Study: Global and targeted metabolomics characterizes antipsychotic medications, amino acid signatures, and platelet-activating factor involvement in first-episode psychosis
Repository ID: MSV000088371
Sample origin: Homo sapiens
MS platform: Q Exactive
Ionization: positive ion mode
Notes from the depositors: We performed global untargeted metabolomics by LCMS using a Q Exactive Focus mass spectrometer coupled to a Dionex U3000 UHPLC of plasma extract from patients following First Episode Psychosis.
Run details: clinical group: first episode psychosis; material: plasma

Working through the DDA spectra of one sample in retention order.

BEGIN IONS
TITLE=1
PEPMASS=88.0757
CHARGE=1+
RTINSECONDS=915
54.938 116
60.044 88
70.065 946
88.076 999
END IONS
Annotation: Ion C4H10NO+, likely [M+H]+ of C4H9NO; structure open. Estimated probability 0.98.
Peak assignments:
- 60.044 C2H6NO+
- 70.065 C4H8N+
- 88.076 C4H10NO+ (precursor)
Ranked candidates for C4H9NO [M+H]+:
- 2-(1-Aziridinyl)ethanol, OCCN1CC1 0.31
- 1-aminocyclobutan-1-ol, NC1(O)CCC1 0.07
- 2-aminobut-3-en-2-ol, C=CC(C)(N)O 0.07
- other 0.55

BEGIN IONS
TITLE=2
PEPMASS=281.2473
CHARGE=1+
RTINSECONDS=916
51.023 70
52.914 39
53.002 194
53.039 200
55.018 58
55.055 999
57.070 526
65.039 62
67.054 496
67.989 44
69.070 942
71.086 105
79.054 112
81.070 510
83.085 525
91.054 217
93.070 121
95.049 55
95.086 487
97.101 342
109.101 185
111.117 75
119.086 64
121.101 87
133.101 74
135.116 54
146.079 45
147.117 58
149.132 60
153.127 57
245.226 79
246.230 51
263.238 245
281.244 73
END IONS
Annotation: The ion is C18H33O2+. Estimated probability 1.00.
Peak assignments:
- 51.023 C4H3+
- 53.002 C3HO+
- 53.039 C4H5+
- 55.018 C3H3O+
- 55.055 C4H7+
- 57.070 C4H9+
- 65.039 C5H5+
- 67.054 C5H7+
- 69.070 C5H9+
- 71.086 C5H11+
- 79.054 C6H7+
- 81.070 C6H9+
- 83.085 C6H11+
- 91.054 C7H7+
- 93.070 C7H9+
- 95.049 C6H7O+
- 95.086 C7H11+
- 97.101 C7H13+
- 109.101 C8H13+
- 111.117 C8H15+
- 119.086 C9H11+
- 121.101 C9H13+
- 133.101 C10H13+
- 135.116 C10H15+
- 147.117 C11H15+
- 149.132 C11H17+
- 153.127 C10H17O+
- 245.226 C18H29+
- 263.238 C18H31O+
- 281.244 C18H33O2+ (precursor)

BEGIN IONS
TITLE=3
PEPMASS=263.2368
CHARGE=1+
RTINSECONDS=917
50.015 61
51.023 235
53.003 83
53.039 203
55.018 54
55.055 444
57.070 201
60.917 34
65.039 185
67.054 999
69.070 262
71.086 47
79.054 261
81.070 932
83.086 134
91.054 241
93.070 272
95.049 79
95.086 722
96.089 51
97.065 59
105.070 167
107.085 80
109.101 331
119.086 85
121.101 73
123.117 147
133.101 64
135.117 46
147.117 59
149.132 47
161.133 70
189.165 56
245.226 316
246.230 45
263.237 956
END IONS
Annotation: The ion is C18H31O+. Likely class: Fatty Acyls. Estimated probability 1.00.
Peak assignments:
- 51.023 C4H3+
- 53.003 C3HO+
- 53.039 C4H5+
- 55.018 C3H3O+
- 55.055 C4H7+
- 57.070 C4H9+
- 65.039 C5H5+
- 67.054 C5H7+
- 69.070 C5H9+
- 71.086 C5H11+
- 79.054 C6H7+
- 81.070 C6H9+
- 83.086 C6H11+
- 91.054 C7H7+
- 93.070 C7H9+
- 95.049 C6H7O+
- 95.086 C7H11+
- 97.065 C6H9O+
- 105.070 C8H9+
- 107.085 C8H11+
- 109.101 C8H13+
- 119.086 C9H11+
- 121.101 C9H13+
- 123.117 C9H15+
- 133.101 C10H13+
- 135.117 C10H15+
- 147.117 C11H15+
- 149.132 C11H17+
- 161.133 C12H17+
- 245.226 C18H29+
- 263.237 C18H31O+ (precursor)

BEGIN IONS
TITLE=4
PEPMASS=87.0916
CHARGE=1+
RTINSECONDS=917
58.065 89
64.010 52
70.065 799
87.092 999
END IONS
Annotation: Ion C4H11N2+, likely [M+H]+ of C4H10N2; structure open. Estimated probability 0.94.
Peak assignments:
- 58.065 C3H8N+
- 70.065 C4H8N+
- 87.092 C4H11N2+ (precursor)
Ranked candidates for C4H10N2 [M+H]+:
- Piperazine, C1CNCCN1 0.39
- [(2S)-2-methylaziridin-1-yl]methanamine, CC1CN1CN 0.09
- (1-methylaziridin-2-yl)methanamine, CN1CC1CN 0.08
- other 0.44

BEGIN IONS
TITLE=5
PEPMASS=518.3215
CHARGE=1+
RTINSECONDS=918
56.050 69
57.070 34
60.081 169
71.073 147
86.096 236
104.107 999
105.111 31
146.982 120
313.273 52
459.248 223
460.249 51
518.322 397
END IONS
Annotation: LPC 16:0, C24H50NO7P, [M+Na]+ (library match).
Peak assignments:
- 57.070 C4H9+
- 60.081 C3H10N+
- 86.096 C5H12N+
- 104.107 C5H14NO+
- 146.982 C2H5NaO4P+
- 313.273 C19H37O3+
- 459.248 C21H41NaO7P+
- 518.322 C24H50NNaO7P+ (precursor)

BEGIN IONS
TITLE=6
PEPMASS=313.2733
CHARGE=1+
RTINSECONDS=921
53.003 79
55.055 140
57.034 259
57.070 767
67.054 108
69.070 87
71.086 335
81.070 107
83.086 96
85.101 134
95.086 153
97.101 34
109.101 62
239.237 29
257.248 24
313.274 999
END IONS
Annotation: The ion is C19H37O3+. Estimated probability 1.00.
Peak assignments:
- 53.003 C3HO+
- 55.055 C4H7+
- 57.034 C3H5O+
- 57.070 C4H9+
- 67.054 C5H7+
- 69.070 C5H9+
- 71.086 C5H11+
- 81.070 C6H9+
- 83.086 C6H11+
- 85.101 C6H13+
- 95.086 C7H11+
- 97.101 C7H13+
- 109.101 C8H13+
- 313.274 C19H37O3+ (precursor)

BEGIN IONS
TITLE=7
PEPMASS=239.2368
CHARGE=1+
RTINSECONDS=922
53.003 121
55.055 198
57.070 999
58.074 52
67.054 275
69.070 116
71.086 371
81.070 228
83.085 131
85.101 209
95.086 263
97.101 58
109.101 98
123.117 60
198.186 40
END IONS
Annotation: The ion is C16H31O+. Estimated probability 1.00.
Peak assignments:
- 55.055 C4H7+
- 57.070 C4H9+
- 67.054 C5H7+
- 69.070 C5H9+
- 71.086 C5H11+
- 81.070 C6H9+
- 83.085 C6H11+
- 85.101 C6H13+
- 95.086 C7H11+
- 97.101 C7H13+
- 109.101 C8H13+
- 123.117 C9H15+

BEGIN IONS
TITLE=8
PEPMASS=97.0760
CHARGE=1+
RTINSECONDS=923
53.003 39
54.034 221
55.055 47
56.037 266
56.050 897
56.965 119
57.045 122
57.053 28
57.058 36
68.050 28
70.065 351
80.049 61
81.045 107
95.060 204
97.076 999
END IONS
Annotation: The ion is C5H9N2+. Estimated probability 1.00.
Peak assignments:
- 54.034 C3H4N+
- 55.055 C4H7+
- 56.050 C3H6N+
- 57.045 C2H5N2+
- 70.065 C4H8N+
- 80.049 C5H6N+
- 81.045 C4H5N2+
- 97.076 C5H9N2+ (precursor)

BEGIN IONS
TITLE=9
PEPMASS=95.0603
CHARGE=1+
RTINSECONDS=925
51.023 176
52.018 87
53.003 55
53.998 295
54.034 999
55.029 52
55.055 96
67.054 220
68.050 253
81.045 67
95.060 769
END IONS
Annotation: The ion is C5H7N2+. Estimated probability 1.00.
Peak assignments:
- 51.023 C4H3+
- 52.018 C3H2N+
- 54.034 C3H4N+
- 55.029 C2H3N2+
- 55.055 C4H7+
- 68.050 C4H6N+
- 81.045 C4H5N2+
- 95.060 C5H7N2+ (precursor)

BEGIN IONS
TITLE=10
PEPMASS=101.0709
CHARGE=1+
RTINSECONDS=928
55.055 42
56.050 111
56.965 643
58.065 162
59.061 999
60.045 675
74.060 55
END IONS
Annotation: The ion is C4H9N2O+. Estimated probability 0.95.
Peak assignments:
- 56.050 C3H6N+
- 58.065 C3H8N+
- 59.061 C2H7N2+
- 60.045 C2H6NO+
- 74.060 C3H8NO+
